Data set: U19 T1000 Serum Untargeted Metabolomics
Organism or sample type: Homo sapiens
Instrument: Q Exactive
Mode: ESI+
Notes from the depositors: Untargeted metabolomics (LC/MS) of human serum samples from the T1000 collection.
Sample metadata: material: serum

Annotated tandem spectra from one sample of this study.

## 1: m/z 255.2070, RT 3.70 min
255.2069, 87 "C14H27N2O2+ (precursor)"
232.9284, 8
226.1998, 10
225.1963, 56 "C13H25N2O+ (loss of CH2O)"
182.1908, 7 "C12H24N+ (loss of C2H3NO2)"
166.1674, 18
165.1640, 100 "C12H21+ (loss of C2H6N2O2)"
155.1182, 9 "C8H15N2O+"
141.1026, 19 "C7H13N2O+"
137.1328, 7 "C10H17+"
123.1170, 36 "C9H15+"
121.1014, 8 "C9H13+"
109.1014, 35 "C8H13+"
95.0856, 31 "C7H11+"
81.0701, 19 "C6H9+"
73.0400, 13 "C2H5N2O+"
61.0401, 9
57.0704, 7 "C4H9+"
-> Best ion formula, uncertain: C14H27N2O2+.

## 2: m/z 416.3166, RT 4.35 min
416.3155, 18 "C26H42NO3+ (precursor)"
363.9791, 7
323.2741, 21 "C24H35+ (loss of C2H7NO3)"
241.7572, 8
215.1803, 10 "C16H23+"
213.1640, 13 "C16H21+"
189.1641, 8 "C14H21+"
158.0815, 8 "C7H12NO3+"
157.1224, 7 "C9H17O2+"
147.1172, 10 "C11H15+"
135.1173, 9 "C10H15+"
133.1014, 11 "C10H13+"
95.0856, 17 "C7H11+"
90.9768, 15
85.0650, 18 "C5H9O+"
82.9453, 9
81.0702, 11 "C6H9+"
76.0396, 100 "C2H6NO2+"
-> Glycolithocholic acid, CC(CCC(=O)NCC(=O)O)C1CCC2C3CCC4CC(O)CCC4(C)C3CCC12C or a close isomer (C26H43NO4, [M+H-H2O]+). Class: Steroids and steroid derivatives.
Structure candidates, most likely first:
  Glycolithocholic acid, CC(CCC(=O)NCC(=O)O)C1CCC2C3CCC4CC(O)CCC4(C)C3CCC12C as [M+H-H2O]+ 48%
  CC(CCC(=O)NCC(=O)O)C1CCC2C3C(O)CC4CCCCC4(C)C3CCC12C as [M+H-H2O]+ (in silico) 3%
  CC(CCC(=O)NCC(=O)O)C1CCC2C3CCC4CC=CCC4(C)C3CCC12C as [M+H]+ (in silico) 3%
  something else 46%

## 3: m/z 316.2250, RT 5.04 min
316.2247, 85 "C18H31NNaO2+ (precursor)"
275.2100, 16
222.0898, 6
191.0398, 6
172.8310, 7
150.0633, 93
149.0600, 100 "C9H9O2+"
106.0370, 13
105.0337, 23 "C7H5O+"
95.0857, 7 "C7H11+"
95.0491, 6 "C6H7O+"
87.0443, 7 "C4H7O2+"
81.0700, 5 "C6H9+"
72.0671, 6
53.9355, 5
50.9315, 4
-> The ion is C18H31NNaO2+. Another ion of the same compound would help confirm this.

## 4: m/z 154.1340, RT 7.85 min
154.1342, 15 "C8H16N3+ (precursor)"
138.1031, 22 "C7H12N3+ (loss of CH4)"
136.0873, 25
114.1028, 18 "C5H12N3+ (loss of C3H4)"
113.0905, 12
112.0871, 85 "C5H10N3+ (loss of C3H6)"
111.0918, 34 "C6H11N2+ (loss of C2H5N)"
110.0715, 100 "C5H8N3+ (loss of C3H8)"
109.0762, 23 "C6H9N2+ (loss of C2H7N)"
97.0761, 24 "C5H9N2+ (loss of C3H7N)"
95.0605, 29 "C5H7N2+ (loss of C3H9N)"
85.0762, 12 "C4H9N2+ (loss of C4H7N)"
72.0812, 14 "C4H10N+ (loss of C4H6N2)"
71.0608, 15 "C3H7N2+ (loss of C5H9N)"
70.0655, 14 "C4H8N+ (loss of C4H8N2)"
69.0451, 40 "C3H5N2+ (loss of C5H11N)"
59.0609, 14 "C2H7N2+ (loss of C6H9N)"
58.0657, 11 "C3H8N+ (loss of C5H8N2)"
-> Ion C8H16N3+, likely [M+H]+ of C8H15N3; structure open.
